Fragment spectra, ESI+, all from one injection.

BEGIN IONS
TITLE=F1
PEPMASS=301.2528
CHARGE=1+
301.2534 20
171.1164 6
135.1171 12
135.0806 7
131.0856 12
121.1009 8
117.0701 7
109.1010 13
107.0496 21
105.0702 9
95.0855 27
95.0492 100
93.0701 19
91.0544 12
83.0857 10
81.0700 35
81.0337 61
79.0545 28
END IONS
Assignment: Composition C21H33O+; not identified further. Observed at 623 s.
Candidates, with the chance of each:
2-[(1E,8Z,11Z)-heptadeca-1,8,11-trienyl]furan, CCCCCC=CCC=CCCCCCC=Cc1ccco1 as [M+H]+ (0.44)
1,4-Epoxy-16-hydroxyheneicos-1,3,12,14-tetraene, CCCCCC(O)C=CC=CCCCCCCCc1ccco1 as [M+H-H2O]+ (0.09)
other (0.47)
Peaks:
m/z 301.2534 precursor
m/z 171.1164 C13H15+
m/z 135.1171 C10H15+
m/z 135.0806 C9H11O+
m/z 131.0856 C10H11+
m/z 121.1009 C9H13+
m/z 117.0701 C9H9+
m/z 109.1010 C8H13+
m/z 107.0496 C7H7O+
m/z 105.0702 C8H9+
m/z 95.0855 C7H11+
m/z 95.0492 C6H7O+
m/z 93.0701 C7H9+
m/z 91.0544 C7H7+
m/z 83.0857 C6H11+
m/z 81.0700 C6H9+
m/z 81.0337 C5H5O+
m/z 79.0545 C6H7+

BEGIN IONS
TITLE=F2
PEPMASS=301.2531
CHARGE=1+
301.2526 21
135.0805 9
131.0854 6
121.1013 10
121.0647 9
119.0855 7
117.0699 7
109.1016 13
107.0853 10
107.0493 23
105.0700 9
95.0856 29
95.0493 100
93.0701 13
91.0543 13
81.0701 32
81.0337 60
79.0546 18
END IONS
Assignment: Composition C21H33O+; not identified further. Observed at 666 s.
Candidates, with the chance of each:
2-[(1E,8Z,11Z)-heptadeca-1,8,11-trienyl]furan, CCCCCC=CCC=CCCCCCC=Cc1ccco1 as [M+H]+ (0.44)
1,4-Epoxy-16-hydroxyheneicos-1,3,12,14-tetraene, CCCCCC(O)C=CC=CCCCCCCCc1ccco1 as [M+H-H2O]+ (0.09)
other (0.47)
Peaks:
m/z 301.2526 precursor
m/z 135.0805 C9H11O+
m/z 131.0854 C10H11+
m/z 121.1013 C9H13+
m/z 121.0647 C8H9O+
m/z 119.0855 C9H11+
m/z 117.0699 C9H9+
m/z 109.1016 C8H13+
m/z 107.0853 C8H11+
m/z 107.0493 C7H7O+
m/z 105.0700 C8H9+
m/z 95.0856 C7H11+
m/z 95.0493 C6H7O+
m/z 93.0701 C7H9+
m/z 91.0543 C7H7+
m/z 81.0701 C6H9+
m/z 81.0337 C5H5O+
m/z 79.0546 C6H7+

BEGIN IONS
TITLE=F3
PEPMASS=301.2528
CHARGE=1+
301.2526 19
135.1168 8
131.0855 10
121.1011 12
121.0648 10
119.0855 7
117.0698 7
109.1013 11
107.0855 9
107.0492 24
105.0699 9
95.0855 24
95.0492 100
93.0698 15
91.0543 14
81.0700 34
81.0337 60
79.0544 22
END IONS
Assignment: Composition C21H33O+; not identified further. Observed at 696 s.
Peaks:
m/z 301.2526 precursor
m/z 135.1168 C10H15+
m/z 131.0855 C10H11+
m/z 121.1011 C9H13+
m/z 121.0648 C8H9O+
m/z 119.0855 C9H11+
m/z 117.0698 C9H9+
m/z 109.1013 C8H13+
m/z 107.0855 C8H11+
m/z 107.0492 C7H7O+
m/z 105.0699 C8H9+
m/z 95.0855 C7H11+
m/z 95.0492 C6H7O+
m/z 93.0698 C7H9+
m/z 91.0543 C7H7+
m/z 81.0700 C6H9+
m/z 81.0337 C5H5O+
m/z 79.0544 C6H7+

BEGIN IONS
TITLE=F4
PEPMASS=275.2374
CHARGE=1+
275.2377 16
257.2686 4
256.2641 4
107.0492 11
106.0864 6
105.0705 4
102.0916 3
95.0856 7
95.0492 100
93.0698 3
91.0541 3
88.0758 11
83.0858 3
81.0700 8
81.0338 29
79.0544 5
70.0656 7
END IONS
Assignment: Composition C19H31O+; not identified further. Observed at 584 s.
Peaks:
m/z 275.2377 precursor
m/z 107.0492 C7H7O+
m/z 95.0856 C7H11+
m/z 95.0492 C6H7O+
m/z 81.0700 C6H9+
m/z 81.0338 C5H5O+
m/z 79.0544 C6H7+

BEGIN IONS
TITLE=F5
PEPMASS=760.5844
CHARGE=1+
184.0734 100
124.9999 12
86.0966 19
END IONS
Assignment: Lipid: PC 34:1 (C42H82NO8P, [M+H]+). Observed at 653 s.
Peaks:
m/z 184.0734 C5H15NO4P+
m/z 124.9999 C2H6O4P+
m/z 86.0966 C5H12N+

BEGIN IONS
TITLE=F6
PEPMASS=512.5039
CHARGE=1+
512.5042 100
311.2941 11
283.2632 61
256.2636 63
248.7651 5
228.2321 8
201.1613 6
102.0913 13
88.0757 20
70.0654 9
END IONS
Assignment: Composition C32H66NO3+; not identified further. Observed at 689 s.
Peaks:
m/z 512.5042 precursor
m/z 311.2941 C20H39O2+
m/z 283.2632 C18H35O2+
m/z 256.2636 C16H34NO+
m/z 228.2321 C14H30NO+
m/z 102.0913 C5H12NO+
m/z 88.0757 C4H10NO+
m/z 70.0654 C4H8N+

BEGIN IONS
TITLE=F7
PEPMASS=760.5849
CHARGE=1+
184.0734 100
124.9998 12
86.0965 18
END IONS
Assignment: [M+H]+ of PC 34:1, C42H82NO8P (rule-based lipid annotation). Observed at 702 s.
Peaks:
m/z 184.0734 C5H15NO4P+
m/z 124.9998 C2H6O4P+
m/z 86.0965 C5H12N+

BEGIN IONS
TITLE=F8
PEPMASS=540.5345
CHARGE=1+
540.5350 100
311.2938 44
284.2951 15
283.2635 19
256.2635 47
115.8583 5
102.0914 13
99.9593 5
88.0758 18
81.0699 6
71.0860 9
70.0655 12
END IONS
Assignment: Composition C34H70NO3+; not identified further. Observed at 710 s.
Peaks:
m/z 540.5350 precursor
m/z 311.2938 C20H39O2+
m/z 284.2951 C18H38NO+
m/z 283.2635 C18H35O2+
m/z 256.2635 C16H34NO+
m/z 102.0914 C5H12NO+
m/z 88.0758 C4H10NO+
m/z 81.0699 C6H9+
m/z 71.0860 C5H11+
m/z 70.0655 C4H8N+

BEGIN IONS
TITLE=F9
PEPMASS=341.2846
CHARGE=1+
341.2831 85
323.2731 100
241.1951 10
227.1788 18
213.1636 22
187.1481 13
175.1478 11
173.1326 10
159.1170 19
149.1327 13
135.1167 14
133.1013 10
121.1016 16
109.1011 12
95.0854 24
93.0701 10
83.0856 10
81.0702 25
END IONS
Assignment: Composition C24H37O+; not identified further. Class: Steroids and steroid derivatives. Observed at 449 s.
Peaks:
m/z 341.2831 precursor
m/z 323.2731 C24H35+ (H2O lost)
m/z 241.1951 C18H25+
m/z 227.1788 C17H23+
m/z 213.1636 C16H21+
m/z 187.1481 C14H19+
m/z 175.1478 C13H19+
m/z 173.1326 C13H17+
m/z 159.1170 C12H15+
m/z 149.1327 C11H17+
m/z 135.1167 C10H15+
m/z 133.1013 C10H13+
m/z 121.1016 C9H13+
m/z 109.1011 C8H13+
m/z 95.0854 C7H11+
m/z 93.0701 C7H9+
m/z 83.0856 C6H11+
m/z 81.0702 C6H9+

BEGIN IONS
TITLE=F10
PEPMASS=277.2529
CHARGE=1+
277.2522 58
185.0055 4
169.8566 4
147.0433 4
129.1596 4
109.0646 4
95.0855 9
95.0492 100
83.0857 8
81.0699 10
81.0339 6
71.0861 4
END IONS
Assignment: Composition C19H33O+; not identified further. Observed at 657 s.
Peaks:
m/z 277.2522 precursor
m/z 95.0855 C7H11+
m/z 95.0492 C6H7O+
m/z 83.0857 C6H11+
m/z 81.0699 C6H9+
m/z 81.0339 C5H5O+
m/z 71.0861 C5H11+

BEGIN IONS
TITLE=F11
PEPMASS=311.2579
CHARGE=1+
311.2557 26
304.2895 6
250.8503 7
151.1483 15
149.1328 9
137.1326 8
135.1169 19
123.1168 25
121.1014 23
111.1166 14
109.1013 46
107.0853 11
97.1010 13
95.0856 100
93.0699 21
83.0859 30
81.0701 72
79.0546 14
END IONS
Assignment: Composition C19H35O3+; not identified further. Class: Fatty Acyls. Observed at 583 s.
Peaks:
m/z 311.2557 precursor
m/z 151.1483 C11H19+
m/z 149.1328 C11H17+
m/z 137.1326 C10H17+
m/z 135.1169 C10H15+
m/z 123.1168 C9H15+
m/z 121.1014 C9H13+
m/z 111.1166 C8H15+
m/z 109.1013 C8H13+
m/z 107.0853 C8H11+
m/z 97.1010 C7H13+
m/z 95.0856 C7H11+
m/z 93.0699 C7H9+
m/z 83.0859 C6H11+
m/z 81.0701 C6H9+
m/z 79.0546 C6H7+

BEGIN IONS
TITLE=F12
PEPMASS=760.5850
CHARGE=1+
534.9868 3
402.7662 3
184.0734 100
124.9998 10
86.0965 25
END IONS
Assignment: PC 34:1, C42H82NO8P, [M+H]+; phosphatidylcholine by its class-specific fragments. Observed at 622 s.
Peaks:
m/z 184.0734 C5H15NO4P+
m/z 124.9998 C2H6O4P+
m/z 86.0965 C5H12N+

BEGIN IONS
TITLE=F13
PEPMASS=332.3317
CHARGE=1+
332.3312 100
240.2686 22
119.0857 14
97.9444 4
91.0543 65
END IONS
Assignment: [M]+ of C23H42N: Benzyl-dimethyl-tetradecylammonium, CCCCCCCCCCCCCC[N+](C)(C)Cc1ccccc1, or an isomer much like it. Class: Benzene and substituted derivatives. Observed at 506 s.
Candidates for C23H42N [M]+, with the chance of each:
Benzyl-dimethyl-tetradecylammonium, CCCCCCCCCCCCCC[N+](C)(C)Cc1ccccc1 (0.97)
other (0.03)
Peaks:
m/z 332.3312 precursor
m/z 240.2686 C16H34N+ (C7H8 lost)
m/z 119.0857 C9H11+
m/z 91.0543 C7H7+

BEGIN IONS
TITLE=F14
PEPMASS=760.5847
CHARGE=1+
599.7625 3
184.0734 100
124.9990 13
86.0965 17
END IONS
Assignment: phosphatidylcholine; PC 34:1; C42H82NO8P; [M+H]+. Observed at 601 s.
Peaks:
m/z 184.0734 C5H15NO4P+
m/z 124.9990 C2H6O4P+
m/z 86.0965 C5H12N+

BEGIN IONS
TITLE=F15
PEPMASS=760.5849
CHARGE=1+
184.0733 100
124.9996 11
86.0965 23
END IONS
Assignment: Lipid: PC 34:1 (C42H82NO8P, [M+H]+). Observed at 687 s.
Peaks:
m/z 184.0733 C5H15NO4P+
m/z 124.9996 C2H6O4P+
m/z 86.0965 C5H12N+

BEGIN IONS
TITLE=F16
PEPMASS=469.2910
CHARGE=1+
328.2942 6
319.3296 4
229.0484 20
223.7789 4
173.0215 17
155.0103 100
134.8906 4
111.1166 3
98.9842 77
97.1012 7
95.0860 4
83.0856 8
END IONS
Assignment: Lipid LPG O-16:1 (C22H45O8P, [M+H]+); chains and positions are not fixed. Observed at 439 s.
Peaks:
m/z 173.0215 C3H10O6P+
m/z 155.0103 C3H8O5P+
m/z 98.9842 H4O4P+
m/z 97.1012 C7H13+
m/z 95.0860 C7H11+
m/z 83.0856 C6H11+

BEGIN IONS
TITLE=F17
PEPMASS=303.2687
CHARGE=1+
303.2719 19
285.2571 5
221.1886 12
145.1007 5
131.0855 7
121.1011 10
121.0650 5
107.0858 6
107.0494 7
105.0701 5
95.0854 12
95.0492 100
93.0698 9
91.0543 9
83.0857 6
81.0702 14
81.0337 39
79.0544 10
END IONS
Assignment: Composition C21H35O+; not identified further. Observed at 668 s.
Peaks:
m/z 303.2719 precursor
m/z 285.2571 C21H33+ (H2O lost)
m/z 145.1007 C11H13+
m/z 131.0855 C10H11+
m/z 121.1011 C9H13+
m/z 121.0650 C8H9O+
m/z 107.0858 C8H11+
m/z 107.0494 C7H7O+
m/z 105.0701 C8H9+
m/z 95.0854 C7H11+
m/z 95.0492 C6H7O+
m/z 93.0698 C7H9+
m/z 91.0543 C7H7+
m/z 83.0857 C6H11+
m/z 81.0702 C6H9+
m/z 81.0337 C5H5O+
m/z 79.0544 C6H7+

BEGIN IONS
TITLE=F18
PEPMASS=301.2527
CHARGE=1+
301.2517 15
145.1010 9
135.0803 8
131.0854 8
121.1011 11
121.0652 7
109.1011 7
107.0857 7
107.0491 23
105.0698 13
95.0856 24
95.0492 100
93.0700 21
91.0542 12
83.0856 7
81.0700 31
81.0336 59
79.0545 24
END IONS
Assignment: Composition C21H33O+; not identified further. Observed at 652 s.
Candidates, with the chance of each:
2-[(1E,8Z,11Z)-heptadeca-1,8,11-trienyl]furan, CCCCCC=CCC=CCCCCCC=Cc1ccco1 as [M+H]+ (0.44)
1,4-Epoxy-16-hydroxyheneicos-1,3,12,14-tetraene, CCCCCC(O)C=CC=CCCCCCCCc1ccco1 as [M+H-H2O]+ (0.09)
other (0.47)
Peaks:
m/z 301.2517 precursor
m/z 145.1010 C11H13+
m/z 135.0803 C9H11O+
m/z 131.0854 C10H11+
m/z 121.1011 C9H13+
m/z 121.0652 C8H9O+
m/z 109.1011 C8H13+
m/z 107.0857 C8H11+
m/z 107.0491 C7H7O+
m/z 105.0698 C8H9+
m/z 95.0856 C7H11+
m/z 95.0492 C6H7O+
m/z 93.0700 C7H9+
m/z 91.0542 C7H7+
m/z 83.0856 C6H11+
m/z 81.0700 C6H9+
m/z 81.0336 C5H5O+
m/z 79.0545 C6H7+

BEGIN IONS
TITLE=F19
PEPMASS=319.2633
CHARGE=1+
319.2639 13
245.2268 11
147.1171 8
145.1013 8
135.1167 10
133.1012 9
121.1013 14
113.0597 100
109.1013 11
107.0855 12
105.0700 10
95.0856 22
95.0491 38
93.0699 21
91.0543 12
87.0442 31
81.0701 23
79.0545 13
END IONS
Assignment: Composition C21H35O2+; not identified further. Observed at 681 s.
Peaks:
m/z 319.2639 precursor
m/z 245.2268 C18H29+ (C3H6O2 lost)
m/z 147.1171 C11H15+
m/z 145.1013 C11H13+
m/z 135.1167 C10H15+
m/z 133.1012 C10H13+
m/z 121.1013 C9H13+
m/z 113.0597 C6H9O2+
m/z 109.1013 C8H13+
m/z 107.0855 C8H11+
m/z 105.0700 C8H9+
m/z 95.0856 C7H11+
m/z 95.0491 C6H7O+
m/z 93.0699 C7H9+
m/z 91.0543 C7H7+
m/z 87.0442 C4H7O2+
m/z 81.0701 C6H9+
m/z 79.0545 C6H7+

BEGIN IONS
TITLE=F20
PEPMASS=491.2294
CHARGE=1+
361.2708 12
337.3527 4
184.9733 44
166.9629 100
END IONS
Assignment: Not annotated. Observed at 549 s.

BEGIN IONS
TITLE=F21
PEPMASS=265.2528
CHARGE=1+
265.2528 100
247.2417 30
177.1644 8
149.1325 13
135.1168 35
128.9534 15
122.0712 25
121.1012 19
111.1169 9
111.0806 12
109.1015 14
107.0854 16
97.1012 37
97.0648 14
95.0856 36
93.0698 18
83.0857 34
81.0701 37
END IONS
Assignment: Composition C18H33O+; not identified further. Class: Fatty Acyls. Observed at 615 s.
Peaks:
m/z 265.2528 precursor
m/z 247.2417 C18H31+ (H2O lost)
m/z 177.1644 C13H21+ (C5H12O lost)
m/z 149.1325 C11H17+
m/z 135.1168 C10H15+
m/z 121.1012 C9H13+
m/z 111.1169 C8H15+
m/z 111.0806 C7H11O+
m/z 109.1015 C8H13+
m/z 107.0854 C8H11+
m/z 97.1012 C7H13+
m/z 97.0648 C6H9O+
m/z 95.0856 C7H11+
m/z 93.0698 C7H9+
m/z 83.0857 C6H11+
m/z 81.0701 C6H9+

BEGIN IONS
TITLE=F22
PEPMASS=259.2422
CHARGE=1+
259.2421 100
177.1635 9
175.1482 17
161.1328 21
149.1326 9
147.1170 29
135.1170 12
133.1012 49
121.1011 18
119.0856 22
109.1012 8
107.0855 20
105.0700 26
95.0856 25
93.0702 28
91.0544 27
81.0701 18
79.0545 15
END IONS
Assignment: Composition C19H31+; not identified further. Observed at 630 s.
Peaks:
m/z 259.2421 precursor
m/z 177.1635 C13H21+ (C6H10 lost)
m/z 175.1482 C13H19+ (C6H12 lost)
m/z 161.1328 C12H17+ (C7H14 lost)
m/z 149.1326 C11H17+
m/z 147.1170 C11H15+
m/z 135.1170 C10H15+
m/z 133.1012 C10H13+
m/z 121.1011 C9H13+
m/z 119.0856 C9H11+
m/z 109.1012 C8H13+
m/z 107.0855 C8H11+
m/z 105.0700 C8H9+
m/z 95.0856 C7H11+
m/z 93.0702 C7H9+
m/z 91.0544 C7H7+
m/z 81.0701 C6H9+
m/z 79.0545 C6H7+

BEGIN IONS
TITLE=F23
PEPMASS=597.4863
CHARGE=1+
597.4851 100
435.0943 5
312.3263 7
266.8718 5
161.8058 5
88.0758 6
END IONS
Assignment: Not annotated. Observed at 692 s.

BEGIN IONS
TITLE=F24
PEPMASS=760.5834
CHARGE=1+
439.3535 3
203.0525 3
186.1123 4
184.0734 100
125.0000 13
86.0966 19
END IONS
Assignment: PC 34:1, C42H82NO8P, [M+H]+; phosphatidylcholine by its class-specific fragments. Only the total of carbons and double bonds is known. Observed at 610 s.
Peaks:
m/z 184.0734 C5H15NO4P+
m/z 125.0000 C2H6O4P+
m/z 86.0966 C5H12N+

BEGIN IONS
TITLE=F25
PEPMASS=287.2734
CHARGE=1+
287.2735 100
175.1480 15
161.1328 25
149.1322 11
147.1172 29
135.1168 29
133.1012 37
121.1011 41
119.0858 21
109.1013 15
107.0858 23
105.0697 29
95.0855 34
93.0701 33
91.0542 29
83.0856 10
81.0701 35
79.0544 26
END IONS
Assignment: Composition C21H35+; not identified further. Observed at 700 s.
Peaks:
m/z 287.2735 precursor
m/z 175.1480 C13H19+
m/z 161.1328 C12H17+
m/z 149.1322 C11H17+
m/z 147.1172 C11H15+
m/z 135.1168 C10H15+
m/z 133.1012 C10H13+
m/z 121.1011 C9H13+
m/z 119.0858 C9H11+
m/z 109.1013 C8H13+
m/z 107.0858 C8H11+
m/z 105.0697 C8H9+
m/z 95.0855 C7H11+
m/z 93.0701 C7H9+
m/z 91.0542 C7H7+
m/z 83.0856 C6H11+
m/z 81.0701 C6H9+
m/z 79.0544 C6H7+

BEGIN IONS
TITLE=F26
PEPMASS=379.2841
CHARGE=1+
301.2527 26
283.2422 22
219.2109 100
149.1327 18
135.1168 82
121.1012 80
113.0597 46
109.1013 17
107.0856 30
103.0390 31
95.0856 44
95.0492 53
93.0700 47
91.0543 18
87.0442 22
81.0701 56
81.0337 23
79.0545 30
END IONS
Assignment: Composition C23H39O4+; not identified further. Observed at 606 s.
Peaks:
m/z 301.2527 C21H33O+ (C2H6O3 lost)
m/z 283.2422 C21H31+ (C2H8O4 lost)
m/z 219.2109 C16H27+
m/z 149.1327 C11H17+
m/z 135.1168 C10H15+
m/z 121.1012 C9H13+
m/z 113.0597 C6H9O2+
m/z 109.1013 C8H13+
m/z 107.0856 C8H11+
m/z 103.0390 C4H7O3+
m/z 95.0856 C7H11+
m/z 95.0492 C6H7O+
m/z 93.0700 C7H9+
m/z 91.0543 C7H7+
m/z 87.0442 C4H7O2+
m/z 81.0701 C6H9+
m/z 81.0337 C5H5O+
m/z 79.0545 C6H7+

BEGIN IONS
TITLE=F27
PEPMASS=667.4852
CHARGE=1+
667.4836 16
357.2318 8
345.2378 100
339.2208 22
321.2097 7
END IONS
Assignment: Not annotated. Observed at 497 s.

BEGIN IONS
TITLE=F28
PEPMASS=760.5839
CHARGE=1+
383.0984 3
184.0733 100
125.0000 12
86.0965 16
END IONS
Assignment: Lipid: PC 34:1 (C42H82NO8P, [M+H]+). Observed at 624 s.
Peaks:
m/z 184.0733 C5H15NO4P+
m/z 125.0000 C2H6O4P+
m/z 86.0965 C5H12N+

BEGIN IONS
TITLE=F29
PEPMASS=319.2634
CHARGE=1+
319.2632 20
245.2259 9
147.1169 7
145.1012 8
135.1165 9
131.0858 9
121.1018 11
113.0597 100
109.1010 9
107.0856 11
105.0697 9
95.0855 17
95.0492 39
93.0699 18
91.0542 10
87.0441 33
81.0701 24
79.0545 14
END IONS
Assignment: Composition C21H35O2+; not identified further. Observed at 696 s.
Peaks:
m/z 319.2632 precursor
m/z 245.2259 C18H29+ (C3H6O2 lost)
m/z 147.1169 C11H15+
m/z 145.1012 C11H13+
m/z 135.1165 C10H15+
m/z 131.0858 C10H11+
m/z 121.1018 C9H13+
m/z 113.0597 C6H9O2+
m/z 109.1010 C8H13+
m/z 107.0856 C8H11+
m/z 105.0697 C8H9+
m/z 95.0855 C7H11+
m/z 95.0492 C6H7O+
m/z 93.0699 C7H9+
m/z 91.0542 C7H7+
m/z 87.0441 C4H7O2+
m/z 81.0701 C6H9+
m/z 79.0545 C6H7+

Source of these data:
Listed for the study as a whole: Homo sapiens, Solanum lycopersicum
MS platform: Q Exactive
This injection: method: C18 chromatography, positive mode, Q Exactive; material: mixture of extracts; extract: 70/30 methanol/water, SPE; group: mixture percent fecal 1_fecal 2_tomato_serum: 50_50_0_0
Project: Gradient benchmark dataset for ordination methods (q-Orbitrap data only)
Keywords: non-targeted LC-MS/MS, metabolomics, Benchmarking dataset, Gradient benchmarking dataset
MassIVE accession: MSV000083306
